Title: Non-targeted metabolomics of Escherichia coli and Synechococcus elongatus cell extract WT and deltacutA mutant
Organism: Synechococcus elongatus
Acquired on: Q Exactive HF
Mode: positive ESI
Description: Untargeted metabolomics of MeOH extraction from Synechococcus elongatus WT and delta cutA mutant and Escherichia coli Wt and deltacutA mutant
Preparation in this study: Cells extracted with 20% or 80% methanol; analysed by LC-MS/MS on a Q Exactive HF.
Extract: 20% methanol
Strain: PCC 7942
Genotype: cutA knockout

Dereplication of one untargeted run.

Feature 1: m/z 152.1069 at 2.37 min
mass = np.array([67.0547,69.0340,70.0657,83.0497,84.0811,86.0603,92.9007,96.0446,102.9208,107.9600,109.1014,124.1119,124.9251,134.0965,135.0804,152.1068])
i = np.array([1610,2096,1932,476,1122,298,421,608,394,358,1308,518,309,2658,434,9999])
label = ["C5H7+ (loss of C4H7NO)","C4H5O+ (loss of C5H9N)","C4H8N+ (loss of C5H6O)","C5H7O+ (loss of C4H7N)","C5H10N+ (loss of C4H4O)","C4H8NO+ (loss of C5H6)","","C5H6NO+ (loss of C4H8)","","","C8H13+ (loss of HNCO)","C8H14N+ (loss of CO)","","C9H12N+ (loss of H2O)","C9H11O+ (loss of NH3)","C9H14NO+ precursor"]
ID: The ion is C9H14NO+. Estimated probability 0.99.

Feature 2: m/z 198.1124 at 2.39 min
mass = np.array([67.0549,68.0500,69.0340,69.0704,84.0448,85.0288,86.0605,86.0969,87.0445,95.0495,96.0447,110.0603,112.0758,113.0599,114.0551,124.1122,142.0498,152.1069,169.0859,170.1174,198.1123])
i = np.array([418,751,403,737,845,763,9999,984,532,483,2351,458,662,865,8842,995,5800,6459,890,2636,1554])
label = ["C5H7+ (loss of C5H9NO3)","C4H6N+ (loss of C6H10O3)","C4H5O+ (loss of C6H11NO2)","C5H9+ (loss of C5H7NO3)","C4H6NO+ (loss of C6H10O2)","C4H5O2+ (loss of C6H11NO)","C4H8NO+ (loss of C6H8O2)","C5H12N+ (loss of C5H4O3)","C4H7O2+ (loss of C6H9NO)","C6H7O+ (loss of C4H9NO2)","C5H6NO+ (loss of C5H10O2)","C6H8NO+ (loss of C4H8O2)","C6H10NO+ (loss of C4H6O2)","C6H9O2+ (loss of C4H7NO)","C5H8NO2+ (loss of C5H8O)","C8H14N+ (loss of C2H2O3)","C6H8NO3+ (loss of C4H8)","C9H14NO+ (loss of CH2O2)","C9H13O3+ (loss of CH3N)","C9H16NO2+ (loss of CO)","C10H16NO3+ precursor"]
ID: The ion is C10H16NO3+. Estimated probability 0.99.

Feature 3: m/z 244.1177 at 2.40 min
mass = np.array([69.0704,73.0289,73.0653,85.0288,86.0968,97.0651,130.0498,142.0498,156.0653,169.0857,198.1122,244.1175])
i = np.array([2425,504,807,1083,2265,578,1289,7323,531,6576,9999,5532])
label = ["C5H9+ (loss of C6H9NO5)","C3H5O2+ (loss of C8H13NO3)","C4H9O+ (loss of C7H9NO4)","C4H5O2+ (loss of C7H13NO3)","C5H12N+ (loss of C6H6O5)","C6H9O+ (loss of C5H9NO4)","C5H8NO3+ (loss of C6H10O2)","C6H8NO3+ (loss of C5H10O2)","C7H10NO3+ (loss of C4H8O2)","C9H13O3+ (loss of C2H5NO2)","C10H16NO3+ (loss of CH2O2)","C11H18NO5+ precursor"]
ID: The ion is C11H18NO5+. Estimated probability 1.00.

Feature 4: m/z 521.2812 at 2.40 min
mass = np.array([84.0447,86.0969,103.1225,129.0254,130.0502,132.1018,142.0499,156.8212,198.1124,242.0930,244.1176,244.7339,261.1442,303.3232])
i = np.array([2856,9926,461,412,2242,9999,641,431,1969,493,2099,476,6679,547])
label = ["C4H6NO+","C5H12N+","C5H15N2+","","C5H8NO3+","C6H14NO2+","C6H8NO3+","","C10H16NO3+","C13H12N3O2+","C11H18NO5+","","C11H21N2O5+",""]
ID: The ion is C22H41N4O10+. Estimated probability 0.99.

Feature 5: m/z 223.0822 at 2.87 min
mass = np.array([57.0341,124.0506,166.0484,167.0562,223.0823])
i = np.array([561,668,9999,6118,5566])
label = ["C3H5O+ (loss of C6H6N4O2)","C5H6N3O+ (loss of C4H5NO2)","C6H6N4O2+•","C6H7N4O2+ (loss of C3H4O)","C9H11N4O3+ precursor"]
ID: The ion is C9H11N4O3+. Class: Pteridines and derivatives. Estimated probability 1.00.

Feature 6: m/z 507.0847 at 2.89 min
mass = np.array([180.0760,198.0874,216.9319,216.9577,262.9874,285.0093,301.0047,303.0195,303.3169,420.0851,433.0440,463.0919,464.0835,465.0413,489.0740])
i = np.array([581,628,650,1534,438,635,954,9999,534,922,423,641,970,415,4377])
label = ["","","","C2H4FN2O5P2+","","","","","","","","","","","C18H16FN8O4P2+ (loss of H2O)"]
ID: Formula C18H17FN8O5P2 ([M+H]+), rings plus double bonds: 15. No structure assigned.

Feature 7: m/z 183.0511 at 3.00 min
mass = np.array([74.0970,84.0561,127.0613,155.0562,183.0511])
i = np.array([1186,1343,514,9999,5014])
label = ["","C3H6N3+ (loss of C3HNO3)","C4H7N4O+ (loss of C2O2)","C5H7N4O2+ (loss of CO)","C6H7N4O3+ precursor"]
ID: Likely formula C6H6N4O3 ([M+H]+, ion C6H7N4O3+). Estimated probability 0.91.
Chance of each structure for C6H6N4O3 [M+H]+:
- 7-hydroxy-4a,5-dihydro-1H-pteridine-2,4-dione, O=C1NC(=O)C2NC=C(O)N=C2N1 7%
- 1,4a,5,7-tetrahydropyrimido[5,4-d]pyrimidine-2,4,6-trione, O=C1NC(=O)C2NC(=O)NC=C2N1 6%
- 1,5,7,8-tetrahydropteridine-2,4,6-trione, O=C1CNc2[nH]c(=O)[nH]c(=O)c2N1 5%
- 7-hydroxy-1,5,7,8-tetrahydropteridine-2,6-dione, O=C1Nc2cnc(=O)[nH]c2NC1O 4%
- 7-hydroxy-3,5,7,8-tetrahydropteridine-4,6-dione, O=C1Nc2c(nc[nH]c2=O)NC1O 4%
- other 74%

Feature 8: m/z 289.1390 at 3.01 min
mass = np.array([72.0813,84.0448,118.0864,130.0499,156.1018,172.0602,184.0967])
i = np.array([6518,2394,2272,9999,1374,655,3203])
label = ["C4H10N+","C4H6NO+","C5H12NO2+ (loss of C7H9NO4)","C5H8NO3+ (loss of C7H13NO3)","C8H14NO2+ (loss of C4H7NO4)","C7H10NO4+ (loss of C5H11NO2)","C9H14NO3+ (loss of C3H7NO3)"]
ID: Likely formula C12H20N2O6 ([M+H]+, ion C12H21N2O6+). Class: Carboxylic acids and derivatives. Estimated probability 1.00.
Chance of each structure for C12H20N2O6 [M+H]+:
- CC(=O)NC(CCC(=O)NC(C(=O)O)C(C)C)C(=O)O (in silico) 22%
- other 78%

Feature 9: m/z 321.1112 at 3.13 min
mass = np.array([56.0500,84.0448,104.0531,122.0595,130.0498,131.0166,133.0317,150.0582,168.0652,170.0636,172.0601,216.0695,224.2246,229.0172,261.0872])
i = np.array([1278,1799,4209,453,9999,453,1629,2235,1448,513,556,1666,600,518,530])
label = ["C3H6N+","C4H6NO+","C4H10NS+","C7H8NO+ (loss of C5H13NO5S)","C5H8NO3+ (loss of C7H13NO3S)","C5H7O2S+ (loss of C7H14N2O4)","C5H9O2S+ (loss of C7H12N2O4)","C5H12NO2S+ (loss of C7H9NO4)","C8H10NO3+ (loss of C4H11NO3S)","C8H12NOS+ (loss of C4H9NO5)","C7H10NO4+ (loss of C5H11NO2S)","C9H14NO3S+ (loss of C3H7NO3)","","C9H9O5S+ (loss of C3H12N2O)",""]
ID: Likely formula C12H20N2O6S ([M+H]+, ion C12H21N2O6S+). Estimated probability 0.99.
Chance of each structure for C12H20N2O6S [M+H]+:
- CSCCC(NC(=O)CCC(NC(C)=O)C(=O)O)C(=O)O (in silico) 22%
- other 78%

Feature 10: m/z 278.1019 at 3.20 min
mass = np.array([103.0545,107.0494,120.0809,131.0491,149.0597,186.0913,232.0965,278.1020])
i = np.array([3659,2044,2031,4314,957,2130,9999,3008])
label = ["C8H7+ (loss of C6H9NO5)","C7H7O+ (loss of C7H9NO4)","C8H10N+ (loss of C6H6O5)","C9H7O+ (loss of C5H9NO4)","C9H9O2+ (loss of C5H7NO3)","C12H12NO+ (loss of C2H4O4)","C13H14NO3+ (loss of CH2O2)","C14H16NO5+ precursor"]
ID: Likely formula C14H15NO5 ([M+H]+, ion C14H16NO5+). Estimated probability 0.86.
Chance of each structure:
- O=C(O)C1CCC(=O)N1C(Cc1ccccc1)C(=O)O as [M+H]+ (in silico) 17%
- 2-[[(1R)-1-carboxy-2-phenylethyl]amino]pentanedioic acid, O=C(O)CCC(NC(Cc1ccccc1)C(=O)O)C(=O)O as [M+H-H2O]+ 7%
- O=C(O)C1CC(=O)N(C(Cc2ccccc2)C(=O)O)C1 as [M+H]+ 5%
- CC(=CC(=O)O)C(=O)NC(Cc1ccccc1)C(=O)O as [M+H]+ 4%
- other 67%

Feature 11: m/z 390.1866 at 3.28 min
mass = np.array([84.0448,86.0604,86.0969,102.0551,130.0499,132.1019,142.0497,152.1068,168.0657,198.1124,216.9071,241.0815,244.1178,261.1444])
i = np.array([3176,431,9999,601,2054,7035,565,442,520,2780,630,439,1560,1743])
label = ["C4H6NO+","C4H8NO+","C5H12N+","C4H8NO2+","C5H8NO3+","C6H14NO2+","C6H8NO3+","C9H14NO+","C8H10NO3+","C10H16NO3+ (loss of C6H12N2O5)","","C10H13N2O5+ (loss of C6H15NO3)","C11H18NO5+ (loss of C5H10N2O3)","C11H21N2O5+ (loss of C5H7NO3)"]
ID: Likely formula C16H27N3O8 ([M+H]+, ion C16H28N3O8+). Estimated probability 1.00.
Chance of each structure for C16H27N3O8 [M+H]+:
- CC(C)CC(NC(=O)CCC(NC(=O)CCC(N)C(=O)O)C(=O)O)C(=O)O (in silico) 19%
- other 81%

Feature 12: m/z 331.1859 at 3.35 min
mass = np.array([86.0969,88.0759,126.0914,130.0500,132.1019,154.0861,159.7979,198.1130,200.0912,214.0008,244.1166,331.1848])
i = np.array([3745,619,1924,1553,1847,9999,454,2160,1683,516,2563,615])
label = ["C5H12N+","C4H10NO+","C7H12NO+","C5H8NO3+","C6H14NO2+ (loss of C9H13NO4)","C8H12NO2+ (loss of C7H15NO4)","","C10H16NO3+ (loss of C5H11NO3)","C9H14NO4+ (loss of C6H13NO2)","","","C15H27N2O6+ precursor"]
ID: Likely formula C15H26N2O6 ([M+H]+, ion C15H27N2O6+). Class: Carboxylic acids and derivatives. Estimated probability 0.99.

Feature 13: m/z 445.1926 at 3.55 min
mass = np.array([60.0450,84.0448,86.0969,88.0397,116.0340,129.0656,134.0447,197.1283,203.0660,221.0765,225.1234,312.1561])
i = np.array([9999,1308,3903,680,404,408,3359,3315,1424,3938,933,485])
label = ["C2H6NO+","C4H6NO+","C5H12N+","C3H6NO2+","C4H6NO3+","C5H9N2O2+","C4H8NO4+","C10H17N2O2+","C7H11N2O5+","C7H13N2O6+","C11H17N2O3+","C14H22N3O5+ (loss of C4H7NO4)"]
ID: Likely formula C18H28N4O9 ([M+H]+, ion C18H29N4O9+). Estimated probability 0.99.
Chance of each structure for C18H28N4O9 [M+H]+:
- CC(C)CC(NC(=O)C1CCC(=O)N1)C(=O)NC(CO)C(=O)NC(CC(=O)O)C(=O)O (in silico) 17%
- CCC(C)C(NC(=O)C1CCC(=O)N1)C(=O)NC(CO)C(=O)NC(CC(=O)O)C(=O)O (in silico) 3%
- other 80%

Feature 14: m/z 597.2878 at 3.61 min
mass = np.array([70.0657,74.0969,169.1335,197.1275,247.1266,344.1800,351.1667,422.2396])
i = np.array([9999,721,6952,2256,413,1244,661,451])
label = ["C4H8N+","C4H12N+","C9H17N2O+","","","","C16H23N4O5+",""]
ID: Likely formula C26H40N6O10 ([M+H]+, ion C26H41N6O10+). Estimated probability 0.95.

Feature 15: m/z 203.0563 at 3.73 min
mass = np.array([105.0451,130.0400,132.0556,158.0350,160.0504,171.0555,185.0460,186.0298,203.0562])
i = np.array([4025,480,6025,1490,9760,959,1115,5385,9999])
label = ["C6H5N2+ (loss of C3H2N2O2)","C7H4N3+ (loss of C2H3NO2)","C7H6N3+ (loss of C2HNO2)","","C8H6N3O+ (loss of HNCO)","","C9H5N4O+ (loss of H2O)","","C9H7N4O2+ precursor"]
ID: The ion is C9H7N4O2+. Estimated probability 1.00.

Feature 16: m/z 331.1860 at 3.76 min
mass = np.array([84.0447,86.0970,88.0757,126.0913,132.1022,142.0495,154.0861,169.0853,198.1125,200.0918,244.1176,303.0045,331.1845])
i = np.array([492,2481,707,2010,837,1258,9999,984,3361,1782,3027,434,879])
label = ["C4H6NO+","C5H12N+","","C7H12NO+","C6H14NO2+ (loss of C9H13NO4)","C6H8NO3+ (loss of C9H19NO3)","C8H12NO2+ (loss of C7H15NO4)","C9H13O3+ (loss of C6H14N2O3)","C10H16NO3+ (loss of C5H11NO3)","C9H14NO4+ (loss of C6H13NO2)","C11H18NO5+ (loss of C4H9NO)","","C15H27N2O6+ precursor"]
ID: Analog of gamma-Glutamylleucine (CC(C)CC(NC(=O)CCC(N)C(=O)O)C(=O)O); mass difference +70.0419, +C4H6O. Ion C15H27N2O6+, neutral C15H26N2O6. The formula is firmer than the structure.

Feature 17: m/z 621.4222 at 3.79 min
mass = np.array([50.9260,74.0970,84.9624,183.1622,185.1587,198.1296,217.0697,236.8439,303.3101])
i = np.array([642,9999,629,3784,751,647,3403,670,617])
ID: No confident match or formula.

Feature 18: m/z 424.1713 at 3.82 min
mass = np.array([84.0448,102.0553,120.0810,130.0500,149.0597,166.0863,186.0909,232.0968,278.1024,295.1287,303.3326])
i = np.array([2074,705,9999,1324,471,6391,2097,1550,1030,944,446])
label = ["C4H6NO+","C4H8NO2+","C8H10N+","C5H8NO3+","C9H9O2+","C9H12NO2+","C12H12NO+","C13H14NO3+ (loss of C6H12N2O5)","C14H16NO5+ (loss of C5H10N2O3)","C14H19N2O5+ (loss of C5H7NO3)",""]
ID: Likely formula C19H25N3O8 ([M+H]+, ion C19H26N3O8+). Estimated probability 1.00.
Chance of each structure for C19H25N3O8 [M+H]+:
- NC(CCC(=O)NC(CCC(=O)NC(Cc1ccccc1)C(=O)O)C(=O)O)C(=O)O (in silico) 17%
- NC(CCC(=O)NC(CCC(=O)O)C(=O)NC(Cc1ccccc1)C(=O)O)C(=O)O (in silico) 3%
- other 80%
